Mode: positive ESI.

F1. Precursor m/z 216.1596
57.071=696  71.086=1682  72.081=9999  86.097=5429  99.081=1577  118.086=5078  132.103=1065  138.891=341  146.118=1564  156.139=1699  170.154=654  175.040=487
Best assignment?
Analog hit: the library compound | CCCC(NC(=O)CC)C(=O)O | [M+H]+ | delta +42.0470 | +C3H6. Formula C11H21NO3, [M+H]+. The link is tentative. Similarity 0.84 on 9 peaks. RT 4.0 min.
Peaks:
57.071: C4H9+
72.081: C4H10N+
86.097: C5H12N+
99.081: C6H11O+
118.086: C5H12NO2+ (loss of C6H10O)
132.103: C6H14NO2+ (loss of C5H8O)
146.118: C7H16NO2+ (loss of C4H6O)
156.139: C9H18NO+ (loss of C2H4O2)
170.154: C10H20NO+ (loss of CH2O2)

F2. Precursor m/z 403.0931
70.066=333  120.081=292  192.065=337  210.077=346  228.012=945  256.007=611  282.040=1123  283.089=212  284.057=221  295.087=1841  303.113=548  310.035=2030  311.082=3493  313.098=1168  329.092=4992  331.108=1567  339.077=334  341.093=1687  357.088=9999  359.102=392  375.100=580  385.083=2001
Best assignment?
C22H15N2O6+; most likely C22H14N2O6 as [M+H]+. No structure assigned. RT 3.9 min.
Structure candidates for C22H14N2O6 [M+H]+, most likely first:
N#CC(=Cc1ccc(-c2cc(C(=O)O)cc(C(=O)O)c2)o1)C(=O)Nc1ccccc1 (10%)
O=C1C(C2=NC(C(=O)O)C3C(=O)N(c4ccccc4)C(=O)C23)=C(O)c2ccccc21 (9%)
O=C(O)c1ccc2[nH]c3c(c(=O)c2c1)Cc1[nH]c2ccc(C(=O)O)cc2c(=O)c1C3 (4%)
other (77%)
Peaks:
282.040: C15H8NO5+
295.087: C20H11N2O+
303.113: C19H15N2O2+ (loss of C3O4)
311.082: C20H11N2O2+ (loss of C2H4O4)
313.098: C20H13N2O2+ (loss of C2H2O4)
329.092: C20H13N2O3+ (loss of C2H2O3)
331.108: C20H15N2O3+ (loss of C2O3)
341.093: C21H13N2O3+ (loss of CH2O3)
357.088: C21H13N2O4+ (loss of CH2O2)
385.083: C22H13N2O5+ (loss of H2O)

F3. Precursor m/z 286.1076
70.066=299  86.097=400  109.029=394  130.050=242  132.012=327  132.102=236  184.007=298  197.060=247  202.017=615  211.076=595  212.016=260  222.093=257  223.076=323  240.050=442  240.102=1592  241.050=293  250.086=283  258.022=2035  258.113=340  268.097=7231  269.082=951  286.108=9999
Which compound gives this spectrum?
Composition C16H16NO4+; not identified further. RT 3.9 min.
Peaks:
70.066: C4H8N+
109.029: C6H5O2+
211.076: C14H11O2+ (loss of C2H5NO2)
223.076: C15H11O2+ (loss of CH5NO2)
240.102: C15H14NO2+ (loss of CH2O2)
241.050: C14H9O4+ (loss of C2H7N)
258.113: C15H16NO3+ (loss of CO)
268.097: C16H14NO3+ (loss of H2O)
269.082: C16H13O4+ (loss of NH3)
286.108: precursor

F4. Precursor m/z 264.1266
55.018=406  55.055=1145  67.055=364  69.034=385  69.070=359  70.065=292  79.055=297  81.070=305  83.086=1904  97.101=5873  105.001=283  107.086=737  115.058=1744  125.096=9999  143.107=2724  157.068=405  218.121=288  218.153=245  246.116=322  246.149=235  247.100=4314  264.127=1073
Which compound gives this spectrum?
Composition C11H22NO4S+; not identified further. Likely class: Carboxylic acids and derivatives. RT 4.0 min.
Peaks:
55.018: C3H3O+
55.055: C4H7+
83.086: C6H11+
97.101: C7H13+
107.086: C8H11+
115.058: C6H11S+
125.096: C8H13O+
143.107: C8H15O2+
157.068: C8H13OS+
247.100: C11H19O4S+ (loss of NH3)
264.127: precursor

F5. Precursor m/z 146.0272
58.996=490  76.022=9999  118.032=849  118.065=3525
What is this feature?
Composition C5H8NO2S+; not identified further. RT 3.9 min.
Structure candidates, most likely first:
N-acetyl-l-cysteine, CC(=O)NC(CS)C(=O)O as [M+H-H2O]+ (17%)
2-methyl-4-(sulfanylmethyl)-4H-1,3-oxazol-5-one, CC1=NC(CS)C(=O)O1 as [M+H]+ (5%)
other (78%)
Peaks:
58.996: C2H3S+ (loss of C3H5NO2)
76.022: C2H6NS+ (loss of C3H2O2)
118.032: C4H8NOS+ (loss of CO)

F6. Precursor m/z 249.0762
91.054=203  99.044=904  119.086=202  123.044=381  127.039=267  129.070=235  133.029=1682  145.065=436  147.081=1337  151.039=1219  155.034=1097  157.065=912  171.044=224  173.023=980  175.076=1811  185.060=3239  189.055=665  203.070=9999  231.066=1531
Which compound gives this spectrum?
C13H13O5+; most likely C13H12O5 as [M+H]+. No structure assigned. RT 3.8 min.
Peaks:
99.044: C5H7O2+
133.029: C8H5O2+
145.065: C10H9O+
147.081: C10H11O+
151.039: C8H7O3+ (loss of C5H6O2)
155.034: C7H7O4+ (loss of C6H6O)
157.065: C11H9O+ (loss of C2H4O4)
175.076: C11H11O2+ (loss of C2H2O3)
185.060: C12H9O2+ (loss of CH2O2 + H2O)
189.055: C11H9O3+ (loss of C2H4O2)
203.070: C12H11O3+ (loss of CH2O2)
231.066: C13H11O4+ (loss of H2O)

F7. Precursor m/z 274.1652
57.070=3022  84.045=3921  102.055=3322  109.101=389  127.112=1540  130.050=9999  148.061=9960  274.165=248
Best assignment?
[M+H]+, C13H23NO5, N(C(=O)CCCCCCC)C(CCC(=O)O)C(=O)O, Glu-C8:0 [level 2]. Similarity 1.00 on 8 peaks. RT 4.0 min.
Peaks:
57.070: C4H9+ from *CCCC
84.045: C4H6NO+
102.055: C4H8NO2+
109.101: C8H13+
127.112: C8H15O+ from *C(=O)CCCCCCC
130.050: C5H8NO3+
148.061: C5H10NO4+ from *NC(CCC(=O)O)C(=O)O
274.165: precursor

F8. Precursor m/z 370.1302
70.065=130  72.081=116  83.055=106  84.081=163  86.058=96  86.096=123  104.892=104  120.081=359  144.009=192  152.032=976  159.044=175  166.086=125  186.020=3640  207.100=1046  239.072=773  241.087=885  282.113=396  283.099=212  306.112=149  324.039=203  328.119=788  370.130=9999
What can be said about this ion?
C15H25NNaO6S+; most likely C15H25NO6S as [M+Na]+. No structure assigned. Likely class: Carboxylic acids and derivatives. RT 3.8 min.
Peaks:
84.081: C5H10N+
120.081: C8H10N+
152.032: C5H7NNaO3+
207.100: C10H16NaO3+
239.072: C10H16NaO3S+
241.087: C10H18NaO3S+
282.113: C12H21NNaO3S+ (loss of C3H4O3)
283.099: C14H19O4S+ (loss of CH6NNaO2)
328.119: C13H23NNaO5S+ (loss of C2H2O)
370.130: precursor

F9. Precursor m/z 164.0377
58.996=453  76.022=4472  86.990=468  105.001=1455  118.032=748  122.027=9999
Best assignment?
Level 2: N-acetyl-l-cysteine | C5H9NO3S | [M+H]+ | OC(C)=NC(CS)C(=O)O. (Carboxylic acids and derivatives). RT 3.9 min.
Peaks:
58.996: C2H3S+
76.022: C2H6NS+ (loss of C3H4O3)
86.990: C3H3OS+ (loss of C2H7NO2)
105.001: C3H5O2S+ (loss of C2H5NO)
118.032: C4H8NOS+ (loss of CH2O2)
122.027: C3H8NO2S+ (loss of C2H2O)

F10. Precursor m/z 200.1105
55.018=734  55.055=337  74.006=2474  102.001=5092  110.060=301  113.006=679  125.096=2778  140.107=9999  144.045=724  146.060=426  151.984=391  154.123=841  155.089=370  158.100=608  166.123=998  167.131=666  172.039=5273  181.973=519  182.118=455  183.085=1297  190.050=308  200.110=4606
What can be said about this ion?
Composition C10H18NOS+; not identified further. RT 3.9 min.
Peaks:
55.018: C3H3O+
74.006: C2H4NS+
102.001: C3H4NOS+ (loss of C7H14)
113.006: C5H5OS+ (loss of C5H13N)
125.096: C8H13O+ (loss of C2H5NS)
140.107: C8H14NO+ (loss of C2H4S)
154.123: C9H16NO+ (loss of CH2S)
158.100: C8H16NS+ (loss of C2H2O)
166.123: C10H16NO+ (loss of H2S)
183.085: C10H15OS+ (loss of NH3)
200.110: precursor

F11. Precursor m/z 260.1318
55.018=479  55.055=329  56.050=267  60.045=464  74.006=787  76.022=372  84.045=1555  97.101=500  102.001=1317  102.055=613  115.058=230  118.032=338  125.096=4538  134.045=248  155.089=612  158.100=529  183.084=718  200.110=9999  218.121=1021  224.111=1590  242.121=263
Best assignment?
Composition C12H22NO3S+; not identified further. RT 3.9 min.
Peaks:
55.018: C3H3O+
60.045: C2H6NO+
74.006: C2H4NS+
84.045: C4H6NO+
97.101: C7H13+
102.001: C3H4NOS+
102.055: C4H8NO2+
125.096: C8H13O+
155.089: C9H15S+
158.100: C8H16NS+
183.084: C10H15OS+ (loss of C2H7NO2)
200.110: C10H18NOS+ (loss of C2H4O2)
218.121: C10H20NO2S+ (loss of C2H2O)
224.111: C12H18NOS+ (loss of 2 H2O)

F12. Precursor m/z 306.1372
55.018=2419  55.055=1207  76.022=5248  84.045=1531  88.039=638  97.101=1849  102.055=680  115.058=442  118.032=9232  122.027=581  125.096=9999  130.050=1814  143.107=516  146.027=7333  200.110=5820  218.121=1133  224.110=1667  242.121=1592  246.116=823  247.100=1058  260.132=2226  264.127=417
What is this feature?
C13H24NO5S+; most likely C13H23NO5S as [M+H]+. No structure assigned. Likely class: Carboxylic acids and derivatives. RT 3.9 min.
Peaks:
55.018: C3H3O+
55.055: C4H7+
76.022: C2H6NS+
84.045: C4H6NO+
88.039: C3H6NO2+
97.101: C7H13+
102.055: C4H8NO2+
115.058: C6H11S+
118.032: C4H8NOS+
122.027: C3H8NO2S+
125.096: C8H13O+
130.050: C5H8NO3+
143.107: C8H15O2+
146.027: C5H8NO2S+
200.110: C10H18NOS+
218.121: C10H20NO2S+ (loss of C3H4O3)
224.110: C12H18NOS+ (loss of CH6O4)
242.121: C12H20NO2S+ (loss of CH2O2 + H2O)
246.116: C11H20NO3S+ (loss of C2H4O2)
247.100: C11H19O4S+ (loss of C2H5NO)
260.132: C12H22NO3S+ (loss of CH2O2)
264.127: C11H22NO4S+ (loss of C2H2O)

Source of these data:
Study organism: Bacteria
Acquired on: Q Exactive
Preparation in this study: Methanol extraction of cultures; C18 reversed-phase UHPLC, Thermo Q Exactive, positive polarity data-dependent LC-MS/MS.
Sample metadata: treatment: iron added; strain: JB182
Data set: Cheese culture extracts 20190516
